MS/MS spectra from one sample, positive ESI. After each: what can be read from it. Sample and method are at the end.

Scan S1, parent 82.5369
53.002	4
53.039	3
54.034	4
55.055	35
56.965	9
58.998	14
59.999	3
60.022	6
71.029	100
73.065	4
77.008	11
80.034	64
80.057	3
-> No confident match or formula. Observed at 11.5 min.

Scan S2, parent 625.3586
52.027	4
65.925	6
291.170	3
301.154	8 <C17H21N2O3+>
329.149	3
343.164	7 <C19H23N2O4+>
344.172	22 <C19H24N2O4+•>
468.248	76 <C26H34N3O5+>
469.254	4
593.332	100 <C33H45N4O6+ (loss of CH4O)>
-> C34H49N4O7+; most likely C34H48N4O7 as [M+H]+. No structure assigned. Likely class: Tetrapyrroles and derivatives. Observed at 11.6 min.

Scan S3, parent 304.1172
122.060	2
126.091	5 <C7H12NO+>
127.095	3
138.091	3
150.091	7 <C9H12NO+>
151.095	6
164.070	4 <C9H10NO2+>
178.086	4
179.090	5
190.086	2
216.101	2
230.117	6 <C14H16NO2+ (loss of C2H2O3)>
243.102	2
244.096	3
258.112	97 <C15H16NO3+ (loss of CH2O2)>
276.178	5
286.106	22
304.117	100 <precursor>
-> Ion formula C16H18NO5+; adduct and structure open. Observed at 11.6 min.

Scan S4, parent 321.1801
83.085	8 <C6H11+>
108.081	19 <C7H10N+>
126.091	35 <C7H12NO+>
150.091	51 <C9H12NO+>
168.102	100 <C9H14NO2+>
178.086	59 <C10H12NO2+>
190.086	12 <C11H12NO2+>
196.097	31 <C10H14NO3+>
233.164	5 <C14H21N2O+ (loss of C3H4O3)>
258.112	46 <C15H16NO3+ (loss of C2H9NO)>
261.159	6 <C15H21N2O2+ (loss of C2H4O2)>
275.175	49 <C16H23N2O2+ (loss of CH2O2)>
276.123	6 <C15H18NO4+ (loss of C2H7N)>
286.107	19
293.186	17 <C16H25N2O3+ (loss of CO)>
303.169	44 <C17H23N2O3+ (loss of H2O)>
304.117	57
321.179	16 <precursor>
-> Ion formula C17H25N2O4+; adduct and structure open. Observed at 11.6 min.

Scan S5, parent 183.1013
55.018	5 <C3H3O+>
72.937	6
92.080	5
95.049	6 <C6H7O+ (loss of C4H8O2)>
105.033	7 <C7H5O+ (loss of C3H10O2)>
113.059	7 <C6H9O2+ (loss of C4H6O)>
113.963	26
118.967	9
123.080	5 <C8H11O+ (loss of C2H4O2)>
125.060	51 <C7H9O2+ (loss of C3H6O)>
131.974	11
137.096	12 <C9H13O+ (loss of CH2O2)>
141.958	11
143.070	11 <C7H11O3+ (loss of C3H4)>
159.969	11
165.075	6
165.091	39 <C10H13O2+ (loss of H2O)>
183.102	100 <precursor>
-> Ion formula C10H15O3+; adduct and structure open. Observed at 11.6 min.

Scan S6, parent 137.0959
55.054	5 <C4H7+ (loss of C5H6O)>
57.070	3 <C4H9+ (loss of C5H4O)>
67.054	49 <C5H7+ (loss of C4H6O)>
69.034	3 <C4H5O+ (loss of C5H8)>
69.070	6 <C5H9+ (loss of C4H4O)>
79.054	6 <C6H7+ (loss of C3H6O)>
81.070	50 <C6H9+ (loss of C3H4O)>
91.054	14 <C7H7+ (loss of C2H6O)>
93.070	13 <C7H9+ (loss of C2H4O)>
95.049	8 <C6H7O+ (loss of C3H6)>
95.085	49 <C7H11+ (loss of C2H2O)>
107.085	4 <C8H11+ (loss of CH2O)>
109.065	8 <C7H9O+ (loss of C2H4)>
109.101	61 <C8H13+ (loss of CO)>
119.085	13 <C9H11+ (loss of H2O)>
121.028	2
122.036	2
137.096	100 <precursor>
-> Ion formula C9H13O+; adduct and structure open. Observed at 11.5 min.

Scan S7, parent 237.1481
55.054	25 <C4H7+>
67.054	19 <C5H7+>
69.070	35 <C5H9+>
81.070	21 <C6H9+>
95.085	53 <C7H11+>
107.049	25 <C7H7O+>
107.085	26 <C8H11+>
109.101	42 <C8H13+>
121.065	23 <C8H9O+>
121.101	23 <C9H13+>
123.116	24 <C9H15+>
135.080	33 <C9H11O+>
135.116	24 <C10H15+>
173.133	22 <C13H17+ (loss of CH2O2 + H2O)>
177.127	61 <C12H17O+ (loss of C2H4O2)>
191.143	26 <C13H19O+ (loss of CH2O2)>
219.138	58 <C14H19O2+ (loss of H2O)>
237.146	100 <precursor>
-> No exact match. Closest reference: 2-(6-hydroxy-6-methyloctyl)-2H-furan-5-one, CCC(C)(O)CCCCCC1C=CC(=O)O1 ([M+H-H2O]+ 209.1536), shifted by +27.9949 (+CO). 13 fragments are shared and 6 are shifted. Ion formula C14H21O3+. The link is tentative. Observed at 11.6 min.

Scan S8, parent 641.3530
126.091	4 <C7H12NO+>
150.091	6 <C9H12NO+>
168.102	28 <C9H14NO2+>
178.086	13 <C10H12NO2+>
196.097	14 <C10H14NO3+>
275.175	20 <C16H23N2O2+>
293.185	16 <C16H25N2O3+>
303.170	53 <C17H23N2O3+>
321.180	100 <C17H25N2O4+>
-> Ion formula C34H49N4O8+; adduct and structure open. Another ion of the same compound would help confirm this. Observed at 11.5 min.

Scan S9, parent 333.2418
85.065	16 <C5H9O+>
107.085	5 <C8H11+>
109.100	5 <C8H13+>
121.101	7 <C9H13+>
157.101	6 <C12H13+>
159.117	9 <C12H15+>
239.178	8 <C18H23+ (loss of C3H10O3)>
243.173	5 <C17H23O+ (loss of C4H10O2)>
253.195	7 <C19H25+ (loss of C2H8O3)>
255.113	5
255.209	9
269.189	6 <C19H25O+ (loss of C2H8O2)>
271.205	7 <C19H27O+ (loss of C2H6O2)>
279.211	37 <C21H27+ (loss of 3 H2O)>
297.221	100 <C21H29O+ (loss of 2 H2O)>
315.132	18
315.231	49 <C21H31O2+ (loss of H2O)>
333.242	29 <precursor>
-> Ion formula C21H33O3+; adduct and structure open. Observed at 11.7 min.

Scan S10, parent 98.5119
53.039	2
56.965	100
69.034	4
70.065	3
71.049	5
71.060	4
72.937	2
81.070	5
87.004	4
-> Not annotated. Observed at 11.7 min.

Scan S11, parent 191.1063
67.054	4 <C5H7+>
81.070	3 <C6H9+>
93.070	4 <C7H9+ (loss of C5H6O2)>
105.070	3 <C8H9+ (loss of C4H6O2)>
107.085	4 <C8H11+ (loss of C4H4O2)>
111.044	3 <C6H7O2+ (loss of C6H8)>
119.085	4 <C9H11+ (loss of C3H4O2)>
121.101	6 <C9H13+ (loss of C3H2O2)>
129.069	3 <C10H9+ (loss of C2H6O2)>
131.085	13 <C10H11+ (loss of C2H4O2)>
135.117	8 <C10H15+ (loss of C2O2)>
145.101	23 <C11H13+ (loss of CH2O2)>
149.096	5 <C10H13O+ (loss of C2H2O)>
155.085	5 <C12H11+ (loss of 2 H2O)>
163.112	59 <C11H15O+ (loss of CO)>
173.096	28 <C12H13O+ (loss of H2O)>
181.122	5
191.106	100 <precursor>
-> Ion formula C12H15O2+; adduct and structure open. Observed at 11.5 min.

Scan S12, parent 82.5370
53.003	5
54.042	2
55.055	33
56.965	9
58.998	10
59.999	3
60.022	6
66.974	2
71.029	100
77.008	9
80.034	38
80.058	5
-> No annotation. Observed at 11.7 min.

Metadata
Species: Homo sapiens
Extract: lyophilized
Treatment: omnivore diet
Material: stool
Method: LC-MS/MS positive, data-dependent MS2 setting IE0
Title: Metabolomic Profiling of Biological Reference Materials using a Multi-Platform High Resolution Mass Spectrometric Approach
Tags: Metabolomics, Biofluid
Repository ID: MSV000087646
